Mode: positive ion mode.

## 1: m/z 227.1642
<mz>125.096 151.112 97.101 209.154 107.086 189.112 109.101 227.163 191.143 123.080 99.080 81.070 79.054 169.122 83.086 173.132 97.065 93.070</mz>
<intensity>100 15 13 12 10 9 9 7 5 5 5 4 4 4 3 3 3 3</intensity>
<assignment>"" "C10H15O+" "" "C13H21O2+" "C8H11+" "" "C8H13+" "C13H23O3+ (precursor)" "C13H19O+" "" "C6H11O+" "C6H9+" "C6H7+" "C10H17O2+" "C6H11+" "" "C6H9O+" "C7H9+"</assignment>
What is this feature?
Level 3: related to the [M+H-H2O]+ ion of 10-Hydroxydecanoic acid, O=C(O)CCCCCCCCCO, with +C3H4O (+56.0262 Da). That gives C13H23O3+. The link is tentative. tR 179 s.

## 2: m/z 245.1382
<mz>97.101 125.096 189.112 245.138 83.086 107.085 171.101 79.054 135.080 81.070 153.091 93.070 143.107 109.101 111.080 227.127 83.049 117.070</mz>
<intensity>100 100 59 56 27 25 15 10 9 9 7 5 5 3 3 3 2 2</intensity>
<assignment>"C7H13+" "" "C9H17O4+" "C12H21O5+ (precursor)" "C6H11+" "C8H11+" "C9H15O3+" "C6H7+" "" "C6H9+" "C9H13O2+" "C7H9+" "C8H15O2+" "" "" "" "" ""</assignment>
Annotation?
Ion formula C12H21O5+; adduct and structure open. (p = 0.99). tR 181 s.

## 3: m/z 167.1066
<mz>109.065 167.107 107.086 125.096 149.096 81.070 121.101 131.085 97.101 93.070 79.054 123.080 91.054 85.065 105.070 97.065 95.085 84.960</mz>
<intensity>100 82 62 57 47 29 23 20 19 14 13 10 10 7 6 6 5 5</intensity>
<assignment>"C7H9O+" "C10H15O2+ (precursor)" "C8H11+" "" "C10H13O+" "C6H9+" "" "C10H11+" "C7H13+" "C7H9+" "C6H7+" "" "C7H7+" "C5H9O+" "C8H9+" "C6H9O+" "C7H11+" ""</assignment>
Annotation?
Ion formula C10H15O2+; adduct and structure open. (p = 1.00). tR 182 s.

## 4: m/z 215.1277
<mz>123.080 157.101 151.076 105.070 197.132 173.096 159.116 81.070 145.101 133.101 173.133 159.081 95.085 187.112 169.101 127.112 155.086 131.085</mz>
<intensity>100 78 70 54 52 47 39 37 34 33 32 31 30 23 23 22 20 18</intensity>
<assignment>"" "" "C9H11O2+" "C8H9+" "" "" "" "C6H9+" "" "" "" "" "C7H11+" "" "" "C8H15O+" "" "C10H11+"</assignment>
Annotation?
C11H19O4+; most likely C11H18O4 as [M+H]+. No structure assigned. (p = 0.91). tR 183 s.

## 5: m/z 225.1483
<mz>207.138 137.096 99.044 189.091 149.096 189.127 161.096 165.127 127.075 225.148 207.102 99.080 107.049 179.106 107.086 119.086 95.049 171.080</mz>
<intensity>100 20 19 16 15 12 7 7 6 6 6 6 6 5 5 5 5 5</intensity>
<assignment>"C13H19O2+" "C9H13O+" "C5H7O2+" "" "C10H13O+" "C13H17O+" "C11H13O+" "C11H17O+" "C7H11O2+" "C13H21O3+ (precursor)" "" "C6H11O+" "C7H7O+" "C11H15O2+" "C8H11+" "C9H11+" "C6H7O+" ""</assignment>
Identity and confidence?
Ion formula C13H21O3+; adduct and structure open. (p = 1.00). tR 184 s.

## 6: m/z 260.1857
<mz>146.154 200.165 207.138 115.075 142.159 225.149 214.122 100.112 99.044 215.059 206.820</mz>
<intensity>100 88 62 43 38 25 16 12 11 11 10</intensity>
<assignment>"C8H20NO+" "C11H22NO2+" "C13H19O2+" "C6H11O2+" "C9H20N+" "C13H21O3+" "" "C6H14N+" "C5H7O2+" "" ""</assignment>
Which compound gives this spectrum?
Ion formula C13H26NO4+; adduct and structure open. (p = 0.99). tR 185 s.

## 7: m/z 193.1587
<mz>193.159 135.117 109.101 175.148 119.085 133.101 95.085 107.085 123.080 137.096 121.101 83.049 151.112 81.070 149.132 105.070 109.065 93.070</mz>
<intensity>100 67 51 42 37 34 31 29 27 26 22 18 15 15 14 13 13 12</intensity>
<assignment>"C13H21O+ (precursor)" "C10H15+" "C8H13+" "C13H19+" "C9H11+" "" "C7H11+" "C8H11+" "" "C9H13O+" "" "C5H7O+" "C10H15O+" "C6H9+" "C11H17+" "C8H9+" "C7H9O+" "C7H9+"</assignment>
What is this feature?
Ion formula C13H21O+; adduct and structure open. (p = 1.00). tR 187 s.

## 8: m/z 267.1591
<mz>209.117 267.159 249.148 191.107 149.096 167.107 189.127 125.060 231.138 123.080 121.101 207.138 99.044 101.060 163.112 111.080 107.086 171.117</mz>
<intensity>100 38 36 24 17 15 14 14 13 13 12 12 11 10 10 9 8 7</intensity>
<assignment>"C12H17O3+" "C15H23O4+ (precursor)" "C15H21O3+" "C12H15O2+" "C10H13O+" "C10H15O2+" "C13H17O+" "C7H9O2+" "C15H19O2+" "" "" "C13H19O2+" "C5H7O2+" "C5H9O2+" "C11H15O+" "C7H11O+" "C8H11+" "C13H15+"</assignment>
What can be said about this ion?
Ion formula C15H23O4+; adduct and structure open. (p = 1.00). tR 187 s.

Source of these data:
Organism listed for the study: Homo sapiens
Instrument: Q Exactive
Sample: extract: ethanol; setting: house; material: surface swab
Study: Homechem LCMS data
